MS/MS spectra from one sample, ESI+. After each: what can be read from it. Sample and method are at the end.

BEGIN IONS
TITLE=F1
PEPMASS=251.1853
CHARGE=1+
83.049 28 C5H7O+
97.065 9 C6H9O+
99.080 13 C6H11O+
107.086 7 C8H11+
111.044 26 C6H7O2+
112.048 7
115.076 15 C6H11O2+
117.091 100 C6H13O2+
123.081 8 C8H11O+
129.055 9 C6H9O3+
131.086 8 C10H11+
145.101 10
149.097 13 C10H13O+
157.076 8
175.133 15 C9H19O3+ (C3H8O2 lost)
177.091 12
187.113 7
188.108 21
189.102 9
191.107 6
193.144 8 C9H21O4+ (C3H6O lost)
206.115 10
215.144 7
219.112 9
233.118 10
233.154 10
234.108 11
251.186 34 C12H27O5+ precursor
END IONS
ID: C12H27O5+; most likely C12H26O5 as [M+H]+. No structure assigned. Class: Organooxygen compounds. Retention time: 4.9 min.

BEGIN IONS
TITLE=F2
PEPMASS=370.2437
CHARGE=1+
85.065 15 C5H9O+
87.044 80 C4H7O2+
89.060 82 C4H9O2+
99.044 12 C5H7O2+
103.076 17 C5H11O2+
121.086 32 C5H13O3+
127.075 16 C7H11O2+
131.071 41 C6H11O3+
133.086 100 C6H13O3+
163.096 16 C7H15O4+
173.118 17 C9H17O3+
207.123 60 C9H19O5+
217.144 14
243.139 14
261.113 13
271.097 12
271.133 14
289.107 24
289.144 31
307.118 23
307.153 15
317.102 15
317.139 43
335.112 36
335.150 56
353.123 30
353.161 33
370.240 22 C16H36NO8+ precursor
END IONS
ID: C16H36NO8+; most likely C16H32O8 as [M+NH4]+. No structure assigned. Retention time: 4.9 min.

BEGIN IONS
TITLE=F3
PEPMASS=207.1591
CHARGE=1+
79.054 5 C6H7+
81.070 5 C6H9+
95.049 6 C6H7O+
99.081 4 C6H11O+
105.070 16 C8H9+
107.086 10 C8H11+
117.091 14 C6H13O2+ (C4H10O2 lost)
119.086 11 C9H11+ (CH12O4 lost)
123.080 7 C8H11O+ (C2H12O3 lost)
131.107 100 C7H15O2+ (C3H8O2 lost)
133.101 13
137.096 5 C9H13O+ (CH10O3 lost)
143.085 5
147.080 10
147.117 12
149.096 16
160.075 5
161.080 6
161.096 18
161.133 6
165.091 7
165.128 7
179.107 6
189.091 11
189.110 10
189.127 10
207.157 9
END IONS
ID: C10H23O4+; most likely C10H22O4 as [M+H]+. No structure assigned. Retention time: 4.9 min.

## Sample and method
Source given for the study: environmental samples
Acquired on: Q Exactive
Study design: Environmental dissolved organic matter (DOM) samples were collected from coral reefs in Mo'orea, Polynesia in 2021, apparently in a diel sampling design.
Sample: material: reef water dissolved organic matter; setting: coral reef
Dataset: Moorea2021 Diel PearlJam Recharge
Keywords: Coral reefs, DOM
